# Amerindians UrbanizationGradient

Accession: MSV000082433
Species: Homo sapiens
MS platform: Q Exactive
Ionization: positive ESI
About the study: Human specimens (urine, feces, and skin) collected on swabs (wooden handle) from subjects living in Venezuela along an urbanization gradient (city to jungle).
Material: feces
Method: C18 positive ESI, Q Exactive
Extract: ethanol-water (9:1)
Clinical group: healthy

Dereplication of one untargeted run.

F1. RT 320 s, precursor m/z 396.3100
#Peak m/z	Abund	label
396.3127	999	C23H42NO4+ precursor
126.1279	660	C8H16N+
100.1122	316	C6H14N+
280.2272	230	C17H30NO2+
81.0701	209	C6H9+
125.0963	194	C8H13O+
95.0856	191	C7H11+
224.2013	189	C14H26NO+
71.0859	185	C5H11+
109.1013	185	C8H13+
Call: The ion is C23H42NO4+.

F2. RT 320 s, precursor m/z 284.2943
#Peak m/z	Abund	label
284.2946	999	C18H38NO+ precursor
242.2844	502	C16H36N+ loss of C2H2O
266.2841	212	C18H36N+ loss of H2O
243.2877	197
57.0704	175	C4H9+
95.0856	158	C7H11+
71.0859	141	C5H11+
81.0701	139	C6H9+
109.1013	102	C8H13+
69.0703	101	C5H9+
Call: The ion is C18H38NO+.

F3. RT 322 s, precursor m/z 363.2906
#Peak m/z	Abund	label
109.1014	999	C8H13+
95.0857	922	C7H11+
81.0702	817	C6H9+
69.0703	709	C5H9+
125.0962	677	C8H13O+
107.0856	564	C8H11+
121.1013	534
135.1169	506	C10H15+
93.0700	492	C7H9+
149.1327	468	C11H17+
Call: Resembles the [M+H]+ spectrum of FA 20:4 (m/z 305.2475); the precursor differs by +C3H6O. Likely C23H38O3, observed as [M+H]+. The scaffold is a hypothesis.

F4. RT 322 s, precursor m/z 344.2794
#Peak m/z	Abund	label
76.0396	999	C2H6NO2+
326.2689	181	C19H36NO3+ loss of H2O
121.1013	115
97.1013	114	C7H13+
95.0856	110	C7H11+
69.0703	106	C5H9+
83.0857	105	C6H11+
81.0701	105	C6H9+
135.1169	92	C10H15+
109.1013	60	C8H13+
Call: The ion is C19H38NO4+.

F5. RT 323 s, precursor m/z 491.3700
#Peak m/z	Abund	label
95.0856	999	C7H11+
81.0701	885	C6H9+
93.0700	579	C7H9+
109.1013	510	C8H13+
135.1169	494	C10H15+
67.0547	492	C5H7+
137.0962	466	C9H13O+
69.0703	428	C5H9+
121.1013	388
107.0857	346	C8H11+
Call: The ion is C30H51O5+.

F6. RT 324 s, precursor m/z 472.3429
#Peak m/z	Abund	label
85.0286	999	C4H5O2+
472.3438	271	C29H46NO4+ precursor
81.0702	123	C6H9+
95.0857	115	C7H11+
93.0700	95	C7H9+
67.0547	94	C5H7+
91.0544	86	C7H7+
131.0857	69	C10H11+
69.0703	68	C5H9+
109.1013	66	C8H13+
Call: Level 3: CAR 22:6 | C29H45NO4 | [M+H]+. Double-bond position and branching are not determined.

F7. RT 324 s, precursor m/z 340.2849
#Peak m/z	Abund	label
60.0449	999	C2H6NO+
340.2852	975	C20H38NO3+ precursor
280.2634	223	C18H34NO+ loss of C2H4O2
262.2529	218	C18H32N+ loss of C2H6O3
102.0551	213	C4H8NO2+
95.0856	199	C7H11+
81.0701	193	C6H9+
161.1328	165	C12H17+
123.1169	139	C9H15+
109.1013	135	C8H13+
Call: The ion is C20H38NO3+.

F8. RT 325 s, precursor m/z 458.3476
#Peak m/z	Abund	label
89.0599	999
121.0649	798	C8H9O+
315.1805	774	C16H27O6+
165.0913	653	C10H13O2+
133.0861	594
71.0859	569	C5H11+
149.0964	553	C10H13O+
85.1014	321	C6H13+
95.0857	301	C7H11+
57.0704	287	C4H9+
Call: The ion is C25H48NO6+.

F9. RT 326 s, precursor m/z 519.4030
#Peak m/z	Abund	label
69.0703	999	C5H9+
81.0701	724	C6H9+
95.0856	708	C7H11+
139.1118	545	C9H15O+
93.0700	490	C7H9+
67.0547	443	C5H7+
121.1013	443
109.1013	408	C8H13+
107.0857	369	C8H11+
119.0857	297	C9H11+
Call: C32H55O5+; most likely C32H54O5 as [M+H]+. No structure assigned.

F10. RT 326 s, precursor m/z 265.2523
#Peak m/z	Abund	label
265.2525	999	C18H33O+ precursor
95.0857	645	C7H11+
69.0703	598	C5H9+
83.0858	551	C6H11+
247.2421	546	C18H31+ loss of H2O
81.0701	532	C6H9+
97.1013	511	C7H13+
135.1169	418	C10H15+
121.1013	416
109.1013	370	C8H13+
Call: The ion is C18H33O+.

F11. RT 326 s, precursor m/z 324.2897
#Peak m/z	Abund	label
57.0704	999	C4H9+
71.0859	933	C5H11+
247.2421	774	C18H31+ loss of C2H7NO2
83.0857	719	C6H11+
69.0702	679	C5H9+
265.2524	679	C18H33O+ loss of C2H5NO
97.1013	657	C7H13+
85.1013	639	C6H13+
135.1169	620	C10H15+
95.0856	608	C7H11+
Call: Level 3: related to FA 18:1 amide, with +C2H2O (+42.0106 Da). Formula C20H37NO2, [M+H]+. Suggests an acetyl group added. Treat the relationship as a lead only.

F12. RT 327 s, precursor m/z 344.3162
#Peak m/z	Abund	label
266.2841	999	C18H36N+ loss of C2H6O3
326.3054	979	C20H40NO2+ loss of H2O
60.0449	821	C2H6NO+
284.2945	533	C18H38NO+ loss of C2H4O2
95.0856	337	C7H11+
308.2943	304	C20H38NO+ loss of 2 H2O
81.0701	293	C6H9+
67.0546	192	C5H7+
109.1013	167	C8H13+
344.3163	155	C20H42NO3+ precursor
Call: Lipid Cer 20:0;O2 (C20H41NO3, [M+H]+); chains and positions are not fixed.

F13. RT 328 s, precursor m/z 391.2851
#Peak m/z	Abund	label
177.0912	999	C11H13O2+
137.0599	911	C8H9O2+
149.0235	887	C8H5O3+
391.2827	503	C24H39O4+ precursor
191.1067	351	C12H15O2+
71.0859	286	C5H11+
373.2726	232	C24H37O3+ loss of H2O
81.0702	214	C6H9+
95.0856	209	C7H11+
163.0756	205	C10H11O2+
Call: The ion is C24H39O4+.

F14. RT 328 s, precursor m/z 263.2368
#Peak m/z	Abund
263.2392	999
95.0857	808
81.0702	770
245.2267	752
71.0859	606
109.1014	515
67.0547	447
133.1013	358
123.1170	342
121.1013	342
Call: Unknown.

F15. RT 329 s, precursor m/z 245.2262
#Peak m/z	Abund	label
245.2266	999	C18H29+ precursor
133.1013	447
119.0857	372	C9H11+
125.0962	274
147.1170	271	C11H15+ loss of C7H14
91.0544	265	C7H7+
97.1013	245	C7H13+
161.1328	244	C12H17+ loss of C6H12
189.1121	229
81.0701	224	C6H9+
Call: The ion is C18H29+. Possibly formed in the source.

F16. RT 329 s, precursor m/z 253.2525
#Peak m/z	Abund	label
71.0859	999	C5H11+
57.0704	879	C4H9+
141.1275	833	C9H17O+
81.0701	757	C6H9+
123.1169	486	C9H15+
95.0856	455	C7H11+
253.2527	425	C17H33O+ precursor
109.1013	407	C8H13+
67.0547	307	C5H7+
97.1013	233	C7H13+
Call: The ion is C17H33O+.

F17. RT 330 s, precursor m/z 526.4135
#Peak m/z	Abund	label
95.0857	999	C7H11+
81.0702	888	C6H9+
131.0705	862	C6H11O3+
109.1014	647	C8H13+
107.0857	555	C8H11+
135.1170	548	C10H15+
67.0547	540	C5H7+
121.1014	518
93.0701	504	C7H9+
69.0704	432	C5H9+
Call: C30H56NO6+; most likely C30H52O6 as [M+NH4]+. No structure assigned.

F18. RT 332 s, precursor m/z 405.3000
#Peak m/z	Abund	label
151.0757	999	C9H11O2+
191.1069	120	C12H15O2+
387.2890	65	C25H39O3+ loss of H2O
405.2968	63	C25H41O4+ precursor
95.0857	51	C7H11+
81.0702	48	C6H9+
152.0788	42
150.0678	41
Call: The ion is C25H41O4+.

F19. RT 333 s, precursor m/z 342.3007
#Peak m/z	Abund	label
60.0449	999	C2H6NO+
342.3014	754	C20H40NO3+ precursor
86.0966	574	C5H12N+
282.2792	390	C18H36NO+ loss of C2H4O2
132.1021	362	C6H14NO2+
74.0604	233	C3H8NO+
72.0812	220	C4H10N+
102.0551	195	C4H8NO2+
264.2687	192	C18H34N+ loss of C2H6O3
118.0864	151	C5H12NO2+
Call: The ion is C20H40NO3+.

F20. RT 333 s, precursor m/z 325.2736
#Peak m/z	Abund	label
81.0702	999	C6H9+
95.0857	958	C7H11+
307.2620	633	C20H35O2+ loss of H2O
109.1014	560	C8H13+
67.0547	554	C5H7+
69.0703	380	C5H9+
123.1170	353	C9H15+
83.0858	324	C6H11+
121.1013	283
57.0704	261	C4H9+
Call: The ion is C20H37O3+.
